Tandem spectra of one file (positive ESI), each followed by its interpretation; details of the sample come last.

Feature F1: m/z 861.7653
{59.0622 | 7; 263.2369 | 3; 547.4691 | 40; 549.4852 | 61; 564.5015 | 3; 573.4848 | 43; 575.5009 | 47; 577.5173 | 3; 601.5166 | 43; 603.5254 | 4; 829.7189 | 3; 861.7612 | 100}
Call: Formula only (level 4): ion C53H101N2O6+; adduct uncertain. RT = 613 s.
Peak formulas, by exact mass: m/z 263.2369 C18H31O+ | m/z 564.5015 C35H66NO4+ | m/z 861.7612 C53H101N2O6+ (precursor)

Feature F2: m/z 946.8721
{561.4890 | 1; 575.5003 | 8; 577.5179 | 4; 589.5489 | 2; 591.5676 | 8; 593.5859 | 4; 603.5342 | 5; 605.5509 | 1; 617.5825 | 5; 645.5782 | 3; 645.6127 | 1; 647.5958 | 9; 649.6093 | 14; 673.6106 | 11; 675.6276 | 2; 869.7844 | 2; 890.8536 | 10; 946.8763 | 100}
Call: Ion formula C60H116NO6+; adduct and structure open. Class: Glycerolipids. Estimated probability 1.00. RT = 679 s.
Peak formulas, by exact mass: m/z 561.4890 C36H65O4+ | m/z 575.5003 C37H67O4+ | m/z 577.5179 C37H69O4+ | m/z 591.5676 C39H75O3+ | m/z 593.5859 C39H77O3+ | m/z 603.5342 C39H71O4+ | m/z 605.5509 C39H73O4+ | m/z 645.5782 C42H77O4+ | m/z 647.5958 C42H79O4+ | m/z 649.6093 C42H81O4+ | m/z 673.6106 C44H81O4+ | m/z 675.6276 C44H83O4+ | m/z 890.8536 C57H112NO5+ (C3H4O lost) | m/z 946.8763 C60H116NO6+ (precursor)

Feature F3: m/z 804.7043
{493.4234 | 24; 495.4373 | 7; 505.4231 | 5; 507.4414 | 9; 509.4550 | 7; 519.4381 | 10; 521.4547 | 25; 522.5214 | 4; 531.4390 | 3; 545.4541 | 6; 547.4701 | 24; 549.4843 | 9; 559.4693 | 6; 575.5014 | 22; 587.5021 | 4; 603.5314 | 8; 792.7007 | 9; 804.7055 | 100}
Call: Level 3: TG 47:3 | C50H90O6 | [M+NH4]+. RT = 592 s.
Peak formulas, by exact mass: m/z 493.4234 C31H57O4+ | m/z 505.4231 C32H57O4+ | m/z 507.4414 C32H59O4+ | m/z 509.4550 C32H61O4+ | m/z 519.4381 C33H59O4+ | m/z 521.4547 C33H61O4+ | m/z 522.5214 C34H68NO2+ | m/z 531.4390 C34H59O4+ | m/z 545.4541 C35H61O4+ | m/z 547.4701 C35H63O4+ | m/z 549.4843 C35H65O4+ | m/z 559.4693 C36H63O4+ | m/z 575.5014 C37H67O4+ | m/z 587.5021 C38H67O4+ | m/z 603.5314 C39H71O4+ | m/z 804.7055 C50H94NO6+ (precursor)

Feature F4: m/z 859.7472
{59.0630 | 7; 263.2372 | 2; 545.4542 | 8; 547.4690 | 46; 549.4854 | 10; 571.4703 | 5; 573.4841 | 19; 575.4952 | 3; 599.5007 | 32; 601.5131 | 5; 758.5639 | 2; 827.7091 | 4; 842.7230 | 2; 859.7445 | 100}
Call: Ion formula C53H99N2O6+; adduct and structure open. Another ion of the same compound would help confirm this. Estimated probability 0.91. RT = 600 s.
Peak formulas, by exact mass: m/z 263.2372 C18H31O+ | m/z 573.4841 C32H65N2O6+ | m/z 601.5131 C34H69N2O6+ | m/z 842.7230 C53H96NO6+ (NH3 lost) | m/z 859.7445 C53H99N2O6+ (precursor)

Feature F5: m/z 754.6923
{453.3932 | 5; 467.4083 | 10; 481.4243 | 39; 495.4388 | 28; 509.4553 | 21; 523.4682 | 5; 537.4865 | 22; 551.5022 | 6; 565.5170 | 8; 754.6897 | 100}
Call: triacylglycerol; TG 43:0; C46H88O6; [M+NH4]+. RT = 599 s.
Peak formulas, by exact mass: m/z 453.3932 C28H53O4+ | m/z 467.4083 C29H55O4+ | m/z 481.4243 C30H57O4+ | m/z 495.4388 C31H59O4+ | m/z 509.4553 C32H61O4+ | m/z 537.4865 C34H65O4+ | m/z 551.5022 C35H67O4+ | m/z 565.5170 C36H69O4+ | m/z 754.6897 C46H92NO6+ (precursor)

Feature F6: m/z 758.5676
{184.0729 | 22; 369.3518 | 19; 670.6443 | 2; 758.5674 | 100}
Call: [M+H]+ of PC 34:2, C42H80NO8P. Estimated probability 0.91. RT = 686 s.
Peak formulas, by exact mass: m/z 184.0729 C5H15NO4P+ | m/z 369.3518 C27H45+ | m/z 758.5674 C42H81NO8P+ (precursor)

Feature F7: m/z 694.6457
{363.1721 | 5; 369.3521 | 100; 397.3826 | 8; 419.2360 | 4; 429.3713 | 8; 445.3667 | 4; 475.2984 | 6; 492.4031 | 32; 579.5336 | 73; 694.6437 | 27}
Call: Level 3: CE 20:2 | C47H80O2 | [M+NH4]+. RT = 668 s.
Peak formulas, by exact mass: m/z 369.3521 C27H45+ | m/z 397.3826 C29H49+ | m/z 429.3713 C29H49O2+ | m/z 694.6437 C47H84NO2+ (precursor)

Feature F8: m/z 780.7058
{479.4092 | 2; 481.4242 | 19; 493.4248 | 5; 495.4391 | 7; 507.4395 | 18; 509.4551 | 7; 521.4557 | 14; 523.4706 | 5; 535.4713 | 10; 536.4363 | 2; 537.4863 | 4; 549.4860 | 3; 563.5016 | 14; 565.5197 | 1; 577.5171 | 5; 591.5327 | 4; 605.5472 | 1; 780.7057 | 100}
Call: Lipid: TG 45:1 (C48H90O6, [M+NH4]+). Only the total of carbons and double bonds is known. RT = 602 s.
Peak formulas, by exact mass: m/z 479.4092 C30H55O4+ | m/z 481.4242 C30H57O4+ | m/z 493.4248 C31H57O4+ | m/z 495.4391 C31H59O4+ | m/z 507.4395 C32H59O4+ | m/z 509.4551 C32H61O4+ | m/z 521.4557 C33H61O4+ | m/z 523.4706 C33H63O4+ | m/z 535.4713 C34H63O4+ | m/z 537.4863 C34H65O4+ | m/z 549.4860 C35H65O4+ | m/z 563.5016 C36H67O4+ | m/z 565.5197 C36H69O4+ | m/z 577.5171 C37H69O4+ | m/z 591.5327 C38H71O4+ | m/z 605.5472 C39H73O4+ | m/z 780.7057 C48H94NO6+ (precursor)

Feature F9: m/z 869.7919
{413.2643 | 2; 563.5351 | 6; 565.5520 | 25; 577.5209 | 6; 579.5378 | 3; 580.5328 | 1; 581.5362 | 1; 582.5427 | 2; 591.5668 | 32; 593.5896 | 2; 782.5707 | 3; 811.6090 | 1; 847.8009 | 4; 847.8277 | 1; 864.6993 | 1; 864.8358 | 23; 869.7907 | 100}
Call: Tentative composition C55H106NaO5+. RT = 679 s.
Peak formulas, by exact mass: m/z 563.5351 C35H72NaO3+ | m/z 565.5520 C37H73O3+ | m/z 579.5378 C37H71O4+ | m/z 591.5668 C37H76NaO3+ | m/z 593.5896 C39H77O3+ | m/z 869.7907 C55H106NaO5+ (precursor)

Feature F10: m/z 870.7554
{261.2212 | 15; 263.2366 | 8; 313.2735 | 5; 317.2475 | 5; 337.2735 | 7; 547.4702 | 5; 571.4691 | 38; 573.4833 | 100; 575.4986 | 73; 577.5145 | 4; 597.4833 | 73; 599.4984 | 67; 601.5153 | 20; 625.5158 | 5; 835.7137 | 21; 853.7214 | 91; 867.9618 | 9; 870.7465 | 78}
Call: Level 4: C55H100NO6+. RT = 604 s.
Peak formulas, by exact mass: m/z 261.2212 C18H29O+ | m/z 263.2366 C18H31O+ | m/z 313.2735 C19H37O3+ | m/z 317.2475 C21H33O2+ | m/z 337.2735 C21H37O3+ | m/z 547.4702 C35H63O4+ | m/z 571.4691 C37H63O4+ | m/z 625.5158 C41H69O4+ | m/z 835.7137 C55H95O5+ (H2O + NH3 lost) | m/z 870.7465 C55H100NO6+ (precursor)

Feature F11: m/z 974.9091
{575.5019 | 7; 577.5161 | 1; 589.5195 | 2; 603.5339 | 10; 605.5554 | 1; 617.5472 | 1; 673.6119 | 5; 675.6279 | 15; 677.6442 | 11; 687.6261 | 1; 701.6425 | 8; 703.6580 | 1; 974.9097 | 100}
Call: [M+NH4]+ of TG 59:2, C62H116O6 (rule-based lipid annotation). RT = 695 s.
Peak formulas, by exact mass: m/z 575.5019 C37H67O4+ | m/z 577.5161 C37H69O4+ | m/z 589.5195 C38H69O4+ | m/z 603.5339 C39H71O4+ | m/z 617.5472 C40H73O4+ | m/z 673.6119 C44H81O4+ | m/z 675.6279 C44H83O4+ | m/z 677.6442 C44H85O4+ | m/z 687.6261 C45H83O4+ | m/z 701.6425 C46H85O4+ | m/z 703.6580 C46H87O4+ | m/z 974.9097 C62H120NO6+ (precursor)

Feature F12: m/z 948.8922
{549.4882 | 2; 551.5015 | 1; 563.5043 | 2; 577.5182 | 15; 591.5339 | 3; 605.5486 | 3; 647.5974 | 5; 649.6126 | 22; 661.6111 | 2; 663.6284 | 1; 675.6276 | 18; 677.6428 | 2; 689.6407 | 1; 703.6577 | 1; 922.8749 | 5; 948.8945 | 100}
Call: Ion formula C60H118NO6+; adduct and structure open. Estimated probability 1.00. RT = 691 s.
Peak formulas, by exact mass: m/z 549.4882 C35H65O4+ | m/z 551.5015 C35H67O4+ | m/z 563.5043 C36H67O4+ | m/z 577.5182 C37H69O4+ | m/z 591.5339 C38H71O4+ | m/z 605.5486 C39H73O4+ | m/z 647.5974 C42H79O4+ | m/z 649.6126 C42H81O4+ | m/z 661.6111 C43H81O4+ | m/z 663.6284 C43H83O4+ | m/z 675.6276 C44H83O4+ | m/z 677.6428 C44H85O4+ | m/z 689.6407 C45H85O4+ | m/z 703.6577 C46H87O4+ | m/z 922.8749 C58H116NO6+ (C2H2 lost) | m/z 948.8945 C60H118NO6+ (precursor)

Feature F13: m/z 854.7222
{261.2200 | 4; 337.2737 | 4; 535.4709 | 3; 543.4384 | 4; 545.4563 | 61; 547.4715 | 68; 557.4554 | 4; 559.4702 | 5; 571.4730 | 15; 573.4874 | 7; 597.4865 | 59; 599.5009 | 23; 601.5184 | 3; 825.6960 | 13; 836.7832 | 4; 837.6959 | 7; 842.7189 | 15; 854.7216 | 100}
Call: Ion formula C54H96NO6+; adduct and structure open. Estimated probability 0.99. RT = 589 s.
Peak formulas, by exact mass: m/z 261.2200 C18H29O+ | m/z 337.2737 C21H37O3+ | m/z 535.4709 C34H63O4+ | m/z 543.4384 C35H59O4+ | m/z 545.4563 C35H61O4+ | m/z 547.4715 C35H63O4+ | m/z 557.4554 C36H61O4+ | m/z 559.4702 C36H63O4+ | m/z 571.4730 C37H63O4+ | m/z 573.4874 C37H65O4+ | m/z 597.4865 C39H65O4+ | m/z 599.5009 C39H67O4+ | m/z 601.5184 C39H69O4+ | m/z 825.6960 C53H93O6+ (CH3N lost) | m/z 837.6959 C54H93O6+ (NH3 lost) | m/z 854.7216 C54H96NO6+ (precursor)

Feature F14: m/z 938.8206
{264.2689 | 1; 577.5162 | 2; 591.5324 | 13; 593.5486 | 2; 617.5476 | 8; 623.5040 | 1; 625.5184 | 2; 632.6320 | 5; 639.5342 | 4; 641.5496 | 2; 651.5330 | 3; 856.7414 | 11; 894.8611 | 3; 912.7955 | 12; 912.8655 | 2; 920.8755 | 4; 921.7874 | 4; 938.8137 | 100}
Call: Ion formula C60H108NO6+; adduct and structure open. Class: Glycerolipids. Estimated probability 0.99. RT = 636 s.
Peak formulas, by exact mass: m/z 264.2689 C18H34N+ | m/z 577.5162 C37H69O4+ | m/z 591.5324 C38H71O4+ | m/z 593.5486 C38H73O4+ | m/z 617.5476 C40H73O4+ | m/z 623.5040 C41H67O4+ | m/z 625.5184 C41H69O4+ | m/z 632.6320 C42H82NO2+ | m/z 639.5342 C42H71O4+ | m/z 641.5496 C42H73O4+ | m/z 651.5330 C43H71O4+ | m/z 856.7414 C54H98NO6+ (C6H10 lost) | m/z 921.7874 C60H105O6+ (NH3 lost) | m/z 938.8137 C60H108NO6+ (precursor)

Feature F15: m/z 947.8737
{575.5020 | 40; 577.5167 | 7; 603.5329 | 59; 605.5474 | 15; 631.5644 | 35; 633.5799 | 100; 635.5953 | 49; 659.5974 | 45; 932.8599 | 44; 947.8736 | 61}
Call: Ion formula C59H115N2O6+; adduct and structure open. Another ion of the same compound would help confirm this. Estimated probability 0.92. RT = 669 s.
Peak formulas, by exact mass: m/z 635.5953 C41H79O4+ | m/z 947.8736 C59H115N2O6+ (precursor)

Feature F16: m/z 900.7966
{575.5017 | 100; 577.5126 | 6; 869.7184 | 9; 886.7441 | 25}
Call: Tentative composition C57H106NO6+. RT = 587 s.
Peak formulas, by exact mass: m/z 575.5017 C37H67O4+

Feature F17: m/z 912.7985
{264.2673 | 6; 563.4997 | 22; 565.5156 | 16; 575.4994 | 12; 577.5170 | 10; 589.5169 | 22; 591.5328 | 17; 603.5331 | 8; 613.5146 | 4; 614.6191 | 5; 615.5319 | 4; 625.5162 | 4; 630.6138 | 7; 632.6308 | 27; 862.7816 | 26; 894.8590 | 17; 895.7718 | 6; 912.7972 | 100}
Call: Ion formula C58H106NO6+; adduct and structure open. Class: Glycerolipids. Estimated probability 0.99. RT = 636 s.
Peak formulas, by exact mass: m/z 264.2673 C18H34N+ | m/z 565.5156 C36H69O4+ | m/z 577.5170 C37H69O4+ | m/z 589.5169 C38H69O4+ | m/z 591.5328 C38H71O4+ | m/z 603.5331 C39H71O4+ | m/z 615.5319 C40H71O4+ | m/z 625.5162 C41H69O4+ | m/z 630.6138 C46H78+• | m/z 632.6308 C42H82NO2+ | m/z 862.7816 C54H104NO6+ (C4H2 lost) | m/z 895.7718 C58H103O6+ (NH3 lost) | m/z 912.7972 C58H106NO6+ (precursor)

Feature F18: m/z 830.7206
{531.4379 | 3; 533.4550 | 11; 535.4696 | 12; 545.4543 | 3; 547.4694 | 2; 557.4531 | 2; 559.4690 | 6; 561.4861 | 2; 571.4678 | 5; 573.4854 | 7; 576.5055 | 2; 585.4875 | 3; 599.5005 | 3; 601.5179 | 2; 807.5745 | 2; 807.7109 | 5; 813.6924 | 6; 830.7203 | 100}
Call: Lipid: TG 49:4 (C52H92O6, [M+NH4]+). RT = 594 s.
Peak formulas, by exact mass: m/z 531.4379 C34H59O4+ | m/z 533.4550 C34H61O4+ | m/z 535.4696 C34H63O4+ | m/z 545.4543 C35H61O4+ | m/z 547.4694 C35H63O4+ | m/z 557.4531 C36H61O4+ | m/z 559.4690 C36H63O4+ | m/z 561.4861 C36H65O4+ | m/z 573.4854 C37H65O4+ | m/z 585.4875 C38H65O4+ | m/z 599.5005 C39H67O4+ | m/z 601.5179 C39H69O4+ | m/z 813.6924 C52H93O6+ (NH3 lost) | m/z 830.7203 C52H96NO6+ (precursor)

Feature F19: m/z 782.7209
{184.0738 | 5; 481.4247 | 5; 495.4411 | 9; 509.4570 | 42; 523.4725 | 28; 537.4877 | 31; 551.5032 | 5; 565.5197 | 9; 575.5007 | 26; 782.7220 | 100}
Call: Lipid: TG 45:0 (C48H92O6, [M+NH4]+). Only the total of carbons and double bonds is known. RT = 614 s.
Peak formulas, by exact mass: m/z 481.4247 C30H57O4+ | m/z 495.4411 C31H59O4+ | m/z 509.4570 C32H61O4+ | m/z 523.4725 C33H63O4+ | m/z 537.4877 C34H65O4+ | m/z 551.5032 C35H67O4+ | m/z 565.5197 C36H69O4+ | m/z 782.7220 C48H96NO6+ (precursor)

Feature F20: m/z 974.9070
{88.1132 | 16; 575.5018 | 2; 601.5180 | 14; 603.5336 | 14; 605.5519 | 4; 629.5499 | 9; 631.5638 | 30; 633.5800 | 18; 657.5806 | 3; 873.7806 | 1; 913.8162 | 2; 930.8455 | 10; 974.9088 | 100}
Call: Ion formula C62H120NO6+; adduct and structure open. Class: Glycerolipids. Estimated probability 0.92. RT = 656 s.
Peak formulas, by exact mass: m/z 575.5018 C37H67O4+ | m/z 603.5336 C39H71O4+ | m/z 605.5519 C39H73O4+ | m/z 631.5638 C41H75O4+ | m/z 633.5800 C41H77O4+ | m/z 930.8455 C59H112NO6+ (C3H8 lost) | m/z 974.9088 C62H120NO6+ (precursor)

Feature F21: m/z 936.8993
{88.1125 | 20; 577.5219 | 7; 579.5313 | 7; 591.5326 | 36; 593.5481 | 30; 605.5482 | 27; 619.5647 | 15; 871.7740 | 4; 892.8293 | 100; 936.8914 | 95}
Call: Ion formula C59H118NO6+; adduct and structure open. Class: Glycerolipids. Estimated probability 0.97. RT = 661 s.
Peak formulas, by exact mass: m/z 579.5313 C37H71O4+ | m/z 593.5481 C38H73O4+ | m/z 892.8293 C56H110NO6+ (C3H8 lost) | m/z 936.8914 C59H118NO6+ (precursor)

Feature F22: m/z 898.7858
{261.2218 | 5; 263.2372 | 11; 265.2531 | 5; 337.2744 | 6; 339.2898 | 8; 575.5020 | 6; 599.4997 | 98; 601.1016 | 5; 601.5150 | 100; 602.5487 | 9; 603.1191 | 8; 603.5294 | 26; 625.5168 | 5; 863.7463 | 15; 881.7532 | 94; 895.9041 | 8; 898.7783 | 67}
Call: Formula only (level 4): ion C57H104NO6+; adduct uncertain. RT = 617 s.
Peak formulas, by exact mass: m/z 261.2218 C18H29O+ | m/z 263.2372 C18H31O+ | m/z 265.2531 C18H33O+ | m/z 337.2744 C21H37O3+ | m/z 339.2898 C21H39O3+ | m/z 575.5020 C37H67O4+ | m/z 599.4997 C39H67O4+ | m/z 625.5168 C41H69O4+ | m/z 863.7463 C57H99O5+ (H2O + NH3 lost) | m/z 898.7783 C57H104NO6+ (precursor)

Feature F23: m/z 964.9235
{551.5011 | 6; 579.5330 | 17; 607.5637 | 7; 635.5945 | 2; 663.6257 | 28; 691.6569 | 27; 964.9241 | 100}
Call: [M+NH4]+ of TG 58:0, C61H118O6 (rule-based lipid annotation). RT = 717 s.
Peak formulas, by exact mass: m/z 551.5011 C35H67O4+ | m/z 579.5330 C37H71O4+ | m/z 607.5637 C39H75O4+ | m/z 635.5945 C41H79O4+ | m/z 663.6257 C43H83O4+ | m/z 691.6569 C45H87O4+ | m/z 964.9241 C61H122NO6+ (precursor)

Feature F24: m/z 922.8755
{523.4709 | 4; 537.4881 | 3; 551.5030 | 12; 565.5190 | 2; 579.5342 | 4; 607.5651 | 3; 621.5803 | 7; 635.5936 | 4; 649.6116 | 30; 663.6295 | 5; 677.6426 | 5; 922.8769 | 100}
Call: Level 3: TG 55:0 | C58H112O6 | [M+NH4]+. RT = 691 s.
Peak formulas, by exact mass: m/z 523.4709 C33H63O4+ | m/z 537.4881 C34H65O4+ | m/z 551.5030 C35H67O4+ | m/z 565.5190 C36H69O4+ | m/z 579.5342 C37H71O4+ | m/z 607.5651 C39H75O4+ | m/z 621.5803 C40H77O4+ | m/z 635.5936 C41H79O4+ | m/z 649.6116 C42H81O4+ | m/z 663.6295 C43H83O4+ | m/z 677.6426 C44H85O4+ | m/z 922.8769 C58H116NO6+ (precursor)

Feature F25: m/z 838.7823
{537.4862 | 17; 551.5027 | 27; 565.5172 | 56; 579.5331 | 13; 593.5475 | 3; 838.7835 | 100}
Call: [M+NH4]+ of TG 49:0, C52H100O6 (rule-based lipid annotation). RT = 645 s.
Peak formulas, by exact mass: m/z 537.4862 C34H65O4+ | m/z 551.5027 C35H67O4+ | m/z 565.5172 C36H69O4+ | m/z 579.5331 C37H71O4+ | m/z 593.5475 C38H73O4+ | m/z 838.7835 C52H104NO6+ (precursor)

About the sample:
Run details: run type: pooled QC
Data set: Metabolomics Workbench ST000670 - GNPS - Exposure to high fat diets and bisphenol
